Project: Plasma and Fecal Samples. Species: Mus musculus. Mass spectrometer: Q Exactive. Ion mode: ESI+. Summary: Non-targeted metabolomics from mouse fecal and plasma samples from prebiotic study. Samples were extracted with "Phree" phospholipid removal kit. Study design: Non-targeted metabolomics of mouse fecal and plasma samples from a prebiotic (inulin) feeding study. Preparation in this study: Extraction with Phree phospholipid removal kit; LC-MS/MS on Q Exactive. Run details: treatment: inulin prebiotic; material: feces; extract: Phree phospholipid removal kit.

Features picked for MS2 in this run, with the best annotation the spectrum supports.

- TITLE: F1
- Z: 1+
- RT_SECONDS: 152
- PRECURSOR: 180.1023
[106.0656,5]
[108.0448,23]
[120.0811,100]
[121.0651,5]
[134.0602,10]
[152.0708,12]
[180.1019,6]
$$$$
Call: Ion C10H14NO2+, likely [M+H]+ of C10H13NO2; structure open. (p = 0.97).
Ranked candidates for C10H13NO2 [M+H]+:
  0.06 N-[4-(2-hydroxyethyl)phenyl]acetamide, CC(=O)Nc1ccc(CCO)cc1
  0.04 Methyl l-phenylalaninate, COC(=O)C(N)Cc1ccccc1
  0.90 something else
Annotated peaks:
  106.0656 C7H8N+
  108.0448 C6H6NO+
  120.0811 C8H10N+
  121.0651 C8H9O+
  134.0602 C8H8NO+
  152.0708 C8H10NO2+
  180.1019 C10H14NO2+ precursor

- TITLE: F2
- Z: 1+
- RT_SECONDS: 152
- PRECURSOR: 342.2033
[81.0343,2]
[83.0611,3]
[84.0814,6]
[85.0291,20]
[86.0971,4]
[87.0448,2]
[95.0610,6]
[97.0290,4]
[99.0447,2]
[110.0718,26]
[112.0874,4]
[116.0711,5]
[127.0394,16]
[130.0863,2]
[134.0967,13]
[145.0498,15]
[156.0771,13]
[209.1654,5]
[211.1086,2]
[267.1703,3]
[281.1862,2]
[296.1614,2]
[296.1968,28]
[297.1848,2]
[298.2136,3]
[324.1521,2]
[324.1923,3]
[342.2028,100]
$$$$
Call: Best ion formula, uncertain: C16H28N3O5+. (p = 0.80).
Annotated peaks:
  81.0343 C5H5O+
  83.0611 C4H7N2+
  84.0814 C5H10N+
  85.0291 C4H5O2+
  86.0971 C5H12N+
  87.0448 C4H7O2+
  95.0610 C5H7N2+
  97.0290 C5H5O2+
  99.0447 C5H7O2+
  110.0718 C5H8N3+
  112.0874 C5H10N3+
  116.0711 C5H10NO2+
  127.0394 C6H7O3+
  130.0863 C6H12NO2+
  134.0967 C9H12N+
  145.0498 C6H9O4+
  156.0771 C6H10N3O2+
  209.1654 C12H21N2O+
  211.1086 C10H15N2O3+
  267.1703 C14H23N2O3+
  281.1862 C15H25N2O3+
  296.1614 C14H22N3O4+
  296.1968 C15H26N3O3+
  298.2136 C15H28N3O3+
  324.1923 C16H26N3O4+
  342.2028 C16H28N3O5+ precursor

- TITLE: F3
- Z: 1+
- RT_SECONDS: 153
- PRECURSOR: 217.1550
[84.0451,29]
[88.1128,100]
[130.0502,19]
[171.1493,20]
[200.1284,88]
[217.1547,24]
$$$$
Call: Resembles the [M+H]+ spectrum of Theanine (CCNC(=O)CCC(N)C(=O)O, m/z 175.1077); the precursor differs by +C3H6. So [M+H]+ of C10H20N2O3. The scaffold is a hypothesis.
Annotated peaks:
  84.0451 C4H6NO+
  88.1128 C5H14N+
  130.0502 C5H8NO3+
  171.1493 C9H19N2O+
  200.1284 C10H18NO3+
  217.1547 C10H21N2O3+ precursor

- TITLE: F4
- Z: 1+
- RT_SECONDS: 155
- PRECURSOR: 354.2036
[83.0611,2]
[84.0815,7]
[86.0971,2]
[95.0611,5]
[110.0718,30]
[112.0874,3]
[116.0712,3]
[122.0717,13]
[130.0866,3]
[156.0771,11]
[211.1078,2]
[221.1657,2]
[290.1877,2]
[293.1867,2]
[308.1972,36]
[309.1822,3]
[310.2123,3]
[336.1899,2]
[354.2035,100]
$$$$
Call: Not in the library, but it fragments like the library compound (CCCCCCCCC(=O)NC(Cc1c[nH]cn1)C(=O)O) offset by +58.0055 = +C2H2O2. Formula C17H27N3O5, [M+H]+. The link is tentative.
Annotated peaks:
  83.0611 C4H7N2+
  84.0815 C5H10N+
  86.0971 C5H12N+
  95.0611 C5H7N2+
  110.0718 C5H8N3+
  112.0874 C5H10N3+
  116.0712 C5H10NO2+
  130.0866 C6H12NO2+
  156.0771 C6H10N3O2+
  290.1877 C16H24N3O2+
  293.1867 C16H25N2O3+
  308.1972 C16H26N3O3+
  309.1822 C16H25N2O4+
  310.2123 C16H28N3O3+
  354.2035 C17H28N3O5+ precursor

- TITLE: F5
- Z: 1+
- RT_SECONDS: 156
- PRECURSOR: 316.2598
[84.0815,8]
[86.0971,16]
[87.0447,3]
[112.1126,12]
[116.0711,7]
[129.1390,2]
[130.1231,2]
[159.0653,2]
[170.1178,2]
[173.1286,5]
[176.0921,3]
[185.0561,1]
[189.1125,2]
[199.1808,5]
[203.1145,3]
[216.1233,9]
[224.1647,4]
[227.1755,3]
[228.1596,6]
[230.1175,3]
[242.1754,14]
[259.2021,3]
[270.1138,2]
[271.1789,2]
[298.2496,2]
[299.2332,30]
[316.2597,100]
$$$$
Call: Ion C16H34N3O3+, likely [M+H]+ of C16H33N3O3; structure open. (p = 0.91).
Ranked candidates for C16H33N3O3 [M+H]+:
  0.12 NCCCNCCCCNC(=O)CCCCCCCC(=O)O (in silico)
  0.04 NCCCCNCCCNC(=O)CCCCCCCC(=O)O (in silico)
  0.84 something else
Annotated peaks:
  84.0815 C5H10N+
  86.0971 C5H12N+
  87.0447 C4H7O2+
  112.1126 C7H14N+
  116.0711 C5H10NO2+
  129.1390 C7H17N2+
  130.1231 C7H16NO+
  170.1178 C9H16NO2+
  173.1286 C8H17N2O2+
  199.1808 C11H23N2O+
  224.1647 C13H22NO2+
  227.1755 C12H23N2O2+
  228.1596 C12H22NO3+
  242.1754 C13H24NO3+
  259.2021 C13H27N2O3+
  298.2496 C16H32N3O2+
  299.2332 C16H31N2O3+
  316.2597 C16H34N3O3+ precursor

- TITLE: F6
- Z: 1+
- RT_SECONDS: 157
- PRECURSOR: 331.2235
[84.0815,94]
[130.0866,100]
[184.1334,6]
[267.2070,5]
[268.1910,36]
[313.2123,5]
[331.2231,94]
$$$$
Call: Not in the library, but it fragments like Lys-C8:0 (CCCCCCCC(=O)NC(CCCCN)C(=O)O) offset by +58.0055 = +C2H2O2. That gives C16H30N2O5 ([M+H]+). The scaffold is a hypothesis.
Annotated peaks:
  84.0815 C5H10N+
  130.0866 C6H12NO2+
  184.1334 C10H18NO2+
  268.1910 C15H26NO3+
  313.2123 C16H29N2O4+
  331.2231 C16H31N2O5+ precursor

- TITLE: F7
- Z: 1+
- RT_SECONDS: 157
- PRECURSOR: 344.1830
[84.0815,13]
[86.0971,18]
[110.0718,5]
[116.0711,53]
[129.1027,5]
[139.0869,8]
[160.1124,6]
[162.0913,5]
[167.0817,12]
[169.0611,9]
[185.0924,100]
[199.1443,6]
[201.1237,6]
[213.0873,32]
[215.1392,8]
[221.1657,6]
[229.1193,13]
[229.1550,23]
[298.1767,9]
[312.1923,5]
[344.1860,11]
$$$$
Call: Ion C15H26N3O6+, likely [M+H]+ of C15H25N3O6; structure open. (p = 0.90).
Annotated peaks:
  84.0815 C5H10N+
  86.0971 C5H12N+
  110.0718 C5H8N3+
  116.0711 C5H10NO2+
  129.1027 C6H13N2O+
  139.0869 C7H11N2O+
  160.1124 C11H14N+
  162.0913 C10H12NO+
  167.0817 C8H11N2O2+
  169.0611 C7H9N2O3+
  185.0924 C8H13N2O3+
  199.1443 C10H19N2O2+
  201.1237 C9H17N2O3+
  213.0873 C9H13N2O4+
  215.1392 C10H19N2O3+
  221.1657 C13H21N2O+
  229.1193 C10H17N2O4+
  229.1550 C11H21N2O3+
  298.1767 C14H24N3O4+
  344.1860 C15H26N3O6+ precursor

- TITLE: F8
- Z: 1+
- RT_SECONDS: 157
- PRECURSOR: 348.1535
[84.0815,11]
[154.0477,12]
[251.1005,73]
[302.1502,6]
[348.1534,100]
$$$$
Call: Ion C15H23N3NaO5+, likely [M+Na]+ of C15H23N3O5; structure open. (p = 0.97).
Ranked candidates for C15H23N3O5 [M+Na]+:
  0.20 O=C(O)C1CCCN1C(=O)C1CCCN1C(=O)C1CC(O)CN1
  0.09 CC(=O)NC(C)C(=O)N1CCCC1C(=O)N1CCCC1C(=O)O (in silico)
  0.71 something else
Annotated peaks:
  84.0815 C5H10N+
  154.0477 C5H9NNaO3+
  251.1005 C10H16N2NaO4+
  348.1534 C15H23N3NaO5+ precursor

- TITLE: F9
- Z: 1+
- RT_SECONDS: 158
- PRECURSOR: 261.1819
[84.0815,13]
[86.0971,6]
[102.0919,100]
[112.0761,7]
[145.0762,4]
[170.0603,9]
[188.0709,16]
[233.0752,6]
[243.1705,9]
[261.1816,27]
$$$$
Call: Ion C12H25N2O4+, likely [M+H]+ of C12H24N2O4; structure open. Likely class: Carboxylic acids and derivatives. (p = 0.99).
Annotated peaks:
  84.0815 C5H10N+
  86.0971 C5H12N+
  102.0919 C5H12NO+
  112.0761 C6H10NO+
  145.0762 C9H9N2+
  243.1705 C12H23N2O3+
  261.1816 C12H25N2O4+ precursor

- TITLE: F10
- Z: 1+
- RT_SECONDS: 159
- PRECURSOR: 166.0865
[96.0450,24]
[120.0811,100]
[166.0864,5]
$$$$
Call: Neutral formula C9H11NO2 ([M+H]+); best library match Phenylalanine, SMILES NC(Cc1ccccc1)C(=O)O. Compound class: Organic acids and derivatives / Carboxylic acids and derivatives.
Annotated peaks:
  120.0811 C8H10N+
  166.0864 C9H12NO2+ precursor

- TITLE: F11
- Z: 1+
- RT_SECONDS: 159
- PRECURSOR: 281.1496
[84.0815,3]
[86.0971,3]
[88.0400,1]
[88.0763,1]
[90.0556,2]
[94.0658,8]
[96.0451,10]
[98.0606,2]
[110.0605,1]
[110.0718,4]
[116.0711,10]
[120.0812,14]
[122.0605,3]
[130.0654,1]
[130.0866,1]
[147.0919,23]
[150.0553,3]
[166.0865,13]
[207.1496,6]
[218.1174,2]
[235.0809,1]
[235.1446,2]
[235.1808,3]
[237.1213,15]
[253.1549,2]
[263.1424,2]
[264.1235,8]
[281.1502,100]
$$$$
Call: The ion is C14H21N2O4+. Likely class: Carboxylic acids and derivatives. (p = 0.96).
Ranked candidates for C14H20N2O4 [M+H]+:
  0.10 NCCCC(NC(Cc1ccccc1)C(=O)O)C(=O)O
  0.05 CCC(C)C(N=Cc1c(CO)cnc(C)c1O)C(=O)O
  0.85 something else
Annotated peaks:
  84.0815 C5H10N+
  86.0971 C5H12N+
  88.0400 C3H6NO2+
  88.0763 C4H10NO+
  90.0556 C3H8NO2+
  94.0658 C6H8N+
  96.0451 C5H6NO+
  98.0606 C5H8NO+
  110.0605 C6H8NO+
  116.0711 C5H10NO2+
  120.0812 C8H10N+
  122.0605 C7H8NO+
  130.0654 C9H8N+
  130.0866 C6H12NO2+
  147.0919 C9H11N2+
  150.0553 C8H8NO2+
  166.0865 C9H12NO2+
  207.1496 C12H19N2O+
  218.1174 C13H16NO2+
  235.1446 C13H19N2O2+
  253.1549 C13H21N2O3+
  264.1235 C14H18NO4+
  281.1502 C14H21N2O4+ precursor

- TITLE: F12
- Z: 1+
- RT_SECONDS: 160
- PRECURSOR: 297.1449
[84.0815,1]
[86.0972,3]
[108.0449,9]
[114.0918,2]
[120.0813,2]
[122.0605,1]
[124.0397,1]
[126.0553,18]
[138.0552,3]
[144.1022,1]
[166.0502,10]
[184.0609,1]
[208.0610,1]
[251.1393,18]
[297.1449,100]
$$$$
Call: Ion C14H21N2O5+, likely [M+H]+ of C14H20N2O5; structure open. Likely class: Carboxylic acids and derivatives. (p = 0.95).
Annotated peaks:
  84.0815 C5H10N+
  86.0972 C5H12N+
  108.0449 C6H6NO+
  114.0918 C6H12NO+
  120.0813 C8H10N+
  122.0605 C7H8NO+
  124.0397 C6H6NO2+
  126.0553 C6H8NO2+
  138.0552 C7H8NO2+
  144.1022 C7H14NO2+
  166.0502 C8H8NO3+
  184.0609 C8H10NO4+
  208.0610 C10H10NO4+
  251.1393 C13H19N2O3+
  297.1449 C14H21N2O5+ precursor

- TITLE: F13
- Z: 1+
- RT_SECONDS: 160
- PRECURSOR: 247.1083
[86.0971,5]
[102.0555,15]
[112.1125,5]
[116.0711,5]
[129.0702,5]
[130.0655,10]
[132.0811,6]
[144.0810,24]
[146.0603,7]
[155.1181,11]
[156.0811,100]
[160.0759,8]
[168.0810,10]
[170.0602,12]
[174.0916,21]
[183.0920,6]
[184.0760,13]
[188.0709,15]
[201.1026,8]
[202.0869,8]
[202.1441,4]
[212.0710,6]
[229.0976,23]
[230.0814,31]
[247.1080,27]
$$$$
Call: Ion C13H15N2O3+, likely [M+H]+ of C13H14N2O3; structure open. (p = 0.92).
Ranked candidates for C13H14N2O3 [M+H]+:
  0.43 O=C(O)C1Cc2c([nH]c3ccccc23)C(CO)N1
  0.04 2-amino-5-(1H-indol-3-yl)-4-oxopentanoic acid, NC(CC(=O)Cc1c[nH]c2ccccc12)C(=O)O
  0.53 something else
Annotated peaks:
  102.0555 C4H8NO2+
  116.0711 C5H10NO2+
  129.0702 C10H9+
  130.0655 C9H8N+
  132.0811 C9H10N+
  144.0810 C10H10N+
  146.0603 C9H8NO+
  156.0811 C11H10N+
  160.0759 C10H10NO+
  168.0810 C12H10N+
  170.0602 C11H8NO+
  174.0916 C11H12NO+
  183.0920 C12H11N2+
  184.0760 C12H10NO+
  188.0709 C11H10NO2+
  201.1026 C12H13N2O+
  202.0869 C12H12NO2+
  212.0710 C13H10NO2+
  229.0976 C13H13N2O2+
  230.0814 C13H12NO3+
  247.1080 C13H15N2O3+ precursor

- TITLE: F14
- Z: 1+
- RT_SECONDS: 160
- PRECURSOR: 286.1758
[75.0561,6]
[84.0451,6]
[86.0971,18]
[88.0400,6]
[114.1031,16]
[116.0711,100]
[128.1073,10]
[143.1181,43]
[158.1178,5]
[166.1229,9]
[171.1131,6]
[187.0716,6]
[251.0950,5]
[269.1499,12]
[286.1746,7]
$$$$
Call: Ion C13H24N3O4+, likely [M+H]+ of C13H23N3O4; structure open. Likely class: Carboxylic acids and derivatives. (p = 0.98).
Annotated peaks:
  75.0561 C2H7N2O+
  84.0451 C4H6NO+
  86.0971 C5H12N+
  88.0400 C3H6NO2+
  114.1031 C5H12N3+
  116.0711 C5H10NO2+
  128.1073 C7H14NO+
  143.1181 C7H15N2O+
  158.1178 C8H16NO2+
  166.1229 C10H16NO+
  171.1131 C8H15N2O2+
  187.0716 C7H11N2O4+
  269.1499 C13H21N2O4+
  286.1746 C13H24N3O4+ precursor

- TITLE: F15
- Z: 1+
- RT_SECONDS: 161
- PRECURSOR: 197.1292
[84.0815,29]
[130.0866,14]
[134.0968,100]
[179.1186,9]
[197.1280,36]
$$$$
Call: The ion is C10H17N2O2+. Likely class: Carboxylic acids and derivatives. Possibly formed in the source. (p = 1.00).
Annotated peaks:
  84.0815 C5H10N+
  130.0866 C6H12NO2+
  134.0968 C9H12N+
  179.1186 C10H15N2O+
  197.1280 C10H17N2O2+ precursor

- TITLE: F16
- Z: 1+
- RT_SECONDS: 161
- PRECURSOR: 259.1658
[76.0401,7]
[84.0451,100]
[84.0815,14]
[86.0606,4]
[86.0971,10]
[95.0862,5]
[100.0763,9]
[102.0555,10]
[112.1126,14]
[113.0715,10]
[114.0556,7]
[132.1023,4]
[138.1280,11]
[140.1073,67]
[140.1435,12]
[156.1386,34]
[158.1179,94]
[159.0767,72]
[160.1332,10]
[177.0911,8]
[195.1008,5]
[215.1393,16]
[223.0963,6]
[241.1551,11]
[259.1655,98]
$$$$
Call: The ion is C12H23N2O4+. Likely class: Carboxylic acids and derivatives. (p = 0.92).
Annotated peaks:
  76.0401 C2H6NO2+
  84.0451 C4H6NO+
  84.0815 C5H10N+
  86.0606 C4H8NO+
  86.0971 C5H12N+
  95.0862 C7H11+
  100.0763 C5H10NO+
  102.0555 C4H8NO2+
  112.1126 C7H14N+
  113.0715 C5H9N2O+
  114.0556 C5H8NO2+
  132.1023 C6H14NO2+
  138.1280 C9H16N+
  140.1073 C8H14NO+
  140.1435 C9H18N+
  156.1386 C9H18NO+
  158.1179 C8H16NO2+
  159.0767 C6H11N2O3+
  160.1332 C8H18NO2+
  177.0911 C11H13O2+
  215.1393 C10H19N2O3+
  241.1551 C12H21N2O3+
  259.1655 C12H23N2O4+ precursor

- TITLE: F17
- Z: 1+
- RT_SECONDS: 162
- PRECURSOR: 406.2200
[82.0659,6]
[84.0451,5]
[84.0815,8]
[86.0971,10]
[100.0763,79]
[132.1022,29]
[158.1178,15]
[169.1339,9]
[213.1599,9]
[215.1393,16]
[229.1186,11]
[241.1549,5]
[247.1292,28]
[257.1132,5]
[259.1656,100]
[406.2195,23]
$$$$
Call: Ion C17H32N3O8+, likely [M+H]+ of C17H31N3O8; structure open. (p = 0.92).
Annotated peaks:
  82.0659 C5H8N+
  84.0451 C4H6NO+
  84.0815 C5H10N+
  86.0971 C5H12N+
  100.0763 C5H10NO+
  132.1022 C6H14NO2+
  158.1178 C8H16NO2+
  169.1339 C9H17N2O+
  213.1599 C11H21N2O2+
  215.1393 C10H19N2O3+
  229.1186 C10H17N2O4+
  241.1549 C12H21N2O3+
  247.1292 C10H19N2O5+
  257.1132 C11H17N2O5+
  259.1656 C12H23N2O4+
  406.2195 C17H32N3O8+ precursor

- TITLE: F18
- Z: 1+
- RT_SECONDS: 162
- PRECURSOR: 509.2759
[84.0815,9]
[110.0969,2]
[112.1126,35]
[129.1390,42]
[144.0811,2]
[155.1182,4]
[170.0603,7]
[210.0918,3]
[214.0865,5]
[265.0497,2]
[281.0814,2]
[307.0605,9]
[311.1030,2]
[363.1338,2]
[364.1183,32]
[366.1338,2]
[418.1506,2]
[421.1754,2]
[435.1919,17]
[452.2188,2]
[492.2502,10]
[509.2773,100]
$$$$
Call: Ion C28H37N4O5+, likely [M+H]+ of C28H36N4O5; structure open. (p = 0.96).
Annotated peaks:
  84.0815 C5H10N+
  110.0969 C7H12N+
  112.1126 C7H14N+
  129.1390 C7H17N2+
  144.0811 C10H10N+
  155.1182 C8H15N2O+
  170.0603 C11H8NO+
  210.0918 C14H12NO+
  214.0865 C13H12NO2+
  265.0497 C16H9O4+
  281.0814 C17H13O4+
  307.0605 C18H11O5+
  311.1030 C17H15N2O4+
  363.1338 C21H19N2O4+
  364.1183 C21H18NO5+
  366.1338 C21H20NO5+
  421.1754 C24H25N2O5+
  435.1919 C25H27N2O5+
  452.2188 C25H30N3O5+
  492.2502 C28H34N3O5+
  509.2773 C28H37N4O5+ precursor

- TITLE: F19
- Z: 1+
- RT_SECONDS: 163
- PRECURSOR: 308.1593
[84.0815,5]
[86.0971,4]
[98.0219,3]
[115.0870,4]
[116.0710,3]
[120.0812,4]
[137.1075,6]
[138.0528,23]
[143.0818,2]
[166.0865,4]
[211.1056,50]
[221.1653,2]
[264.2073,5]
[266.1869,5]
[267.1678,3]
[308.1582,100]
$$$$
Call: Ion C13H23N3NaO4+, likely [M+Na]+ of C13H23N3O4; structure open. (p = 0.90).
Annotated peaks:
  84.0815 C5H10N+
  86.0971 C5H12N+
  98.0219 C2H5NNaO2+
  115.0870 C5H11N2O+
  116.0710 C5H10NO2+
  120.0812 C8H10N+
  137.1075 C8H13N2+
  138.0528 C5H9NNaO2+
  143.0818 C6H11N2O2+
  166.0865 C9H12NO2+
  211.1056 C8H16N2NaO3+
  221.1653 C13H21N2O+
  308.1582 C13H23N3NaO4+ precursor

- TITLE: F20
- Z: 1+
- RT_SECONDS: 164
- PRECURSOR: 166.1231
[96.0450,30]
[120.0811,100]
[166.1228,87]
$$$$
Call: The ion is C10H16NO+. (p = 0.99).
Annotated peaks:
  96.0450 C5H6NO+
  120.0811 C8H10N+
  166.1228 C10H16NO+ precursor

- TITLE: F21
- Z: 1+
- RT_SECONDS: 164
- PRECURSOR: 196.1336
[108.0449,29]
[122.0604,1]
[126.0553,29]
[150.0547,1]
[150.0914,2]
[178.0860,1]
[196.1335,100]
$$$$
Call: The ion is C11H18NO2+. (p = 1.00).
Annotated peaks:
  108.0449 C6H6NO+
  122.0604 C7H8NO+
  126.0553 C6H8NO2+
  150.0914 C9H12NO+
  196.1335 C11H18NO2+ precursor

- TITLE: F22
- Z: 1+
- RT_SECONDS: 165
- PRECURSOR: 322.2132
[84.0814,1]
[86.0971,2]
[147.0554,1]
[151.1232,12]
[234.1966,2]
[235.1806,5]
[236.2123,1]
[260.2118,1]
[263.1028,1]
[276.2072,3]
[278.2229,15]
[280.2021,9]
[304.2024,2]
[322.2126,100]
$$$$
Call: Best ion formula, uncertain: C17H28N3O3+. (p = 0.77).
Ranked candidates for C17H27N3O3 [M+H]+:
  0.16 CC(=O)NC(CCCCNCCCCc1cccnc1)C(=O)O (in silico)
  0.84 something else
Annotated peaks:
  84.0814 C5H10N+
  86.0971 C5H12N+
  147.0554 C8H7N2O+
  151.1232 C9H15N2+
  234.1966 C14H24N3+
  235.1806 C14H23N2O+
  236.2123 C14H26N3+
  260.2118 C16H26N3+
  276.2072 C16H26N3O+
  278.2229 C16H28N3O+
  280.2021 C15H26N3O2+
  304.2024 C17H26N3O2+
  322.2126 C17H28N3O3+ precursor
